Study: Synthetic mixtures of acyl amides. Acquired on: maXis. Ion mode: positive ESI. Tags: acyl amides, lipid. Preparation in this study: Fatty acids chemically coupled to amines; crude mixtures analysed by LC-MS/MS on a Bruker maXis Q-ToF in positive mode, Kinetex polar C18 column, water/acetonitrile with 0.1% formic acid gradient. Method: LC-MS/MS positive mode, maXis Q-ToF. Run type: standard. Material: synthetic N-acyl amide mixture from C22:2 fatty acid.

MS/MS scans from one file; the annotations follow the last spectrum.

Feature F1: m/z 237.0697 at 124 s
strong (>30%): 178.0322 [C9H8NOS+] 208.0435 [C10H10NO2S+] 237.0697 [precursor]
medium (5-30%): 146.0606 [C9H8NO+] 150.0370 [C8H8NS+] 166.0323 [C8H8NOS+] 180.0464 192.0480 [C10H10NOS+] 194.0271 [C9H8NO2S+] 195.0591 [C9H11N2OS+]
Feature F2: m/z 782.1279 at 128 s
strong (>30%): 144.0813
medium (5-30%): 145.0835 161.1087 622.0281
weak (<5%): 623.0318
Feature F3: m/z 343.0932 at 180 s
strong (>30%): 307.0720 [C17H11N2O4+] 325.0828 [C17H13N2O5+]
medium (5-30%): 208.1822 224.0708 [C14H10NO2+] 250.0506 [C15H8NO3+] 251.0821 [C15H11N2O2+] 268.0618 [C15H10NO4+] 279.0780 [C16H11N2O3+] 297.0863 [C16H13N2O4+] 326.0851
Feature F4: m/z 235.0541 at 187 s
strong (>30%): 166.0324 [C8H8NOS+] 193.0435 [C9H9N2OS+] 235.0545 [precursor]
medium (5-30%): 149.0712 [C8H9N2O+] 165.0487 [C8H9N2S+] 167.0353 194.0453 207.0596 [C10H11N2OS+]
weak (<5%): 159.0558 168.0288
Feature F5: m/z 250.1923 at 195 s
strong (>30%): 107.0610 [C6H7N2+] 109.0763 [C6H9N2+] 136.0868 [C7H10N3+]
medium (5-30%): 95.0599 [C5H7N2+] 119.0608 [C7H7N2+] 122.0712 [C6H8N3+] 137.0714 [C7H9N2O+] 232.1810 [C14H22N3+] 233.1665 250.1943 [precursor]
Feature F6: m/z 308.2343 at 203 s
strong (>30%): 95.0605 [C5H7N2+] 261.1960 [C16H25N2O+] 273.1971 [C17H25N2O+] 279.2080 [C16H27N2O2+] 291.2075 [C17H27N2O2+] 308.2350 [precursor]
medium (5-30%): 196.1741 262.2012 272.2111 290.2231 [C17H28N3O+]
Feature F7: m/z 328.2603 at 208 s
strong (>30%): 102.0554 [C4H8NO2+] 110.0967 [C7H12N+] 126.0547 [C6H8NO2+] 197.1286 [C10H17N2O2+] 224.1654 [C13H22NO2+] 240.1605 [C13H22NO3+] 242.1757 [C13H24NO3+] 259.2023 [C13H27N2O3+] 311.2332 [C17H31N2O3+]
medium (5-30%): 114.0547 [C5H8NO2+]
Feature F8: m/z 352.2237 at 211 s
strong (>30%): 261.1972 [C16H25N2O+] 279.2074 [C16H27N2O2+] 306.2175 [C17H28N3O2+] 352.2245 [precursor]
medium (5-30%): 95.0606 [C5H7N2+] 262.2010 288.2082 [C17H26N3O+] 291.2068 [C17H27N2O2+] 307.2185 308.2339 [C17H30N3O2+]
Feature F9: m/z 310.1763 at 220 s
strong (>30%): 166.0617 [C7H8N3O2+] 178.0609 [C8H8N3O2+] 180.0771 [C8H10N3O2+] 292.1668 [C15H22N3O3+]
medium (5-30%): 95.0604 [C5H7N2+] 122.0710 [C6H8N3+] 136.0865 [C7H10N3+] 137.0739 230.1646 [C14H20N3+] 274.1552 [C15H20N3O2+]
Feature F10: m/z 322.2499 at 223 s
strong (>30%): 95.0607 [C5H7N2+] 275.2126 [C17H27N2O+] 287.2130 [C18H27N2O+] 293.2234 [C17H29N2O2+] 305.2238 [C18H29N2O2+] 322.2502 [precursor]
medium (5-30%): 276.2162 286.2293 [C18H28N3+] 294.2263 304.2391 [C18H30N3O+]
Feature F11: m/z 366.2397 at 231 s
strong (>30%): 275.2124 [C17H27N2O+] 293.2231 [C17H29N2O2+] 320.2342 [C18H30N3O2+] 366.2398 [precursor]
medium (5-30%): 95.0607 [C5H7N2+] 276.2158 285.1985 302.2238 [C18H28N3O+] 321.2363 322.2492 [C18H32N3O2+]
Feature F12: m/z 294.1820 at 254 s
strong (>30%): 122.0723 [C6H8N3+] 136.0871 [C7H10N3+] 148.0877 [C8H10N3+] 166.0613 [C7H8N3O2+] 232.1823 [C14H22N3+] 276.1713 [C15H22N3O2+]
medium (5-30%): 107.0609 [C6H7N2+] 150.0660 [C7H8N3O+] 180.0777 [C8H10N3O2+] 294.1817 [precursor]
Feature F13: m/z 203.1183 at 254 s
strong (>30%): 144.0810
medium (5-30%): 117.0712 143.0739 [C10H9N+•] 145.0828 155.0592
weak (<5%): 109.1006 115.0551 [C9H7+] 118.0695 119.0624
Feature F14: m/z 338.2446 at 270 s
strong (>30%): 95.0606 [C5H7N2+] 112.0869 [C5H10N3+] 338.2447 [precursor]
medium (5-30%): 96.0629 320.2338 [C18H30N3O2+]
weak (<5%): 83.0610 113.0894 321.2370
Feature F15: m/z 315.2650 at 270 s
strong (>30%): 279.2431 [C17H31N2O+] 298.2385 [C17H32NO3+]
medium (5-30%): 95.0598 [C5H7N2+] 144.0815 163.1506 180.1745 [C12H22N+] 226.1774 280.2292 299.2422 315.2647 [precursor]
Feature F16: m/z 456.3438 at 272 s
strong (>30%): 197.1295 [C10H17N2O2+] 214.1558 [C10H20N3O2+] 352.2497 [C20H34NO4+] 369.2766 [C20H37N2O4+] 370.2603 [C20H36NO5+] 387.2879 [C23H37N3O2+•] 439.3177 [C24H43N2O5+] 456.3447 [precursor]
medium (5-30%): 421.3063 [C24H41N2O4+] 438.3342 [C24H44N3O4+]
Feature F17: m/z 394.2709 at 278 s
strong (>30%): 95.0608 [C5H7N2+] 112.0871 [C5H10N3+] 376.2596 [C21H34N3O3+] 394.2711 [precursor]
medium (5-30%): 96.0643 113.0904 377.2642 378.2746
weak (<5%): 83.0608 209.1903
Feature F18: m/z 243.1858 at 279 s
strong (>30%): 144.0813
medium (5-30%): 112.0231 156.0814 [C11H10N+] 157.0907 168.0808 169.0878 170.0963 [C12H12N+] 184.1132 [C13H14N+] 214.1586 [C15H20N+] 226.1602 [C16H20N+]
Feature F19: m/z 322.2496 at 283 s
strong (>30%): 95.0606 [C5H7N2+] 112.0871 [C5H10N3+] 322.2495 [precursor]
medium (5-30%): 96.0634 304.2374
weak (<5%): 83.0612 [C4H7N2+] 95.0861 113.0889
Feature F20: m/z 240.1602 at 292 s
strong (>30%): 142.0871 [C7H12NO2+] 194.1547 [C12H20NO+] 240.1599 [precursor]
medium (5-30%): 95.0603 96.0806 [C6H10N+] 106.0650 [C7H8N+] 114.0916 [C6H12NO+] 120.0789 124.0773 176.1421

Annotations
F1 (237.0697): Likely formula C11H12N2O2S ([M+H]+, ion C11H13N2O2S+). (p = 0.94)
F2 (782.1279): Unassigned.
F3 (343.0932): Likely formula C17H14N2O6 ([M+H]+, ion C17H15N2O6+). (p = 0.96)
F4 (235.0541): Composition C11H11N2O2S+; not identified further. (p = 0.96)
F5 (250.1923): Likely formula C14H23N3O ([M+H]+, ion C14H24N3O+). (p = 0.81)
F6 (308.2343): Formula only (level 4): C17H29N3O2, [M+H]+.
F7 (328.2603): Best ion formula, uncertain: C17H34N3O3+. (p = 0.54)
F8 (352.2237): Best ion formula, uncertain: C18H30N3O4+. (p = 0.76)
F9 (310.1763): Best ion formula, uncertain: C15H24N3O4+.
F10 (322.2499): Likely formula C18H31N3O2 ([M+H]+, ion C18H32N3O2+). (p = 0.88).
Candidates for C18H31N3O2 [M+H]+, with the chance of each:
- 16% O=C(O)CCCCCCCCCCCC1NCCc2[nH]cnc21 (in silico)
- 84% other
F11 (366.2397): Likely formula C19H31N3O4 ([M+H]+, ion C19H32N3O4+). Likely class: Carboxylic acids and derivatives.
F12 (294.1820): Best ion formula, uncertain: C15H24N3O3+.
F13 (203.1183): [M+H]+ of N-Acetyltryptamine (C12H14N2O); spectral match. CC(=O)NCCc1c[nH]c2ccccc12. Belongs to Organoheterocyclic compounds > Indoles and derivatives.
F14 (338.2446): Likely formula C18H31N3O3 ([M+H]+, ion C18H32N3O3+). Likely class: Fatty Acyls. (p = 0.98).
Candidates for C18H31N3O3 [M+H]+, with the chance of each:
- 18% O=C(O)CCCCCCCCCCCC(=O)NCCc1cnc[nH]1 (in silico)
- 4% His-C12:0, CCCCCCCCCCCC(=O)NC(Cc1ncc[nH]1)C(=O)O
- 78% other
F15 (315.2650): Composition C17H35N2O3+; not identified further. (p = 0.95)
F16 (456.3438): Formula C24H45N3O5 ([M+H]+), rings plus double bonds: 4. No structure assigned.
F17 (394.2709): Likely formula C21H35N3O4 ([M+H]+, ion C21H36N3O4+). Likely class: Fatty Acyls.
F18 (243.1858): Likely formula C16H22N2 ([M+H]+, ion C16H23N2+).
Candidates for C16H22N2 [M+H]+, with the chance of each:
- 14% 1-pentyl-2,3,4,9-tetrahydro-1H-pyrido[3,4-b]indole, CCCCCC1NCCc2c1[nH]c1ccccc21
- 5% CCCCC1(C)NCCc2c1[nH]c1ccccc21 (in silico)
- 81% other
F19 (322.2496): Likely formula C18H31N3O2 ([M+H]+, ion C18H32N3O2+). Likely class: Fatty Acyls. (p = 0.82)
F20 (240.1602): Composition C13H22NO3+; not identified further. (p = 0.96)
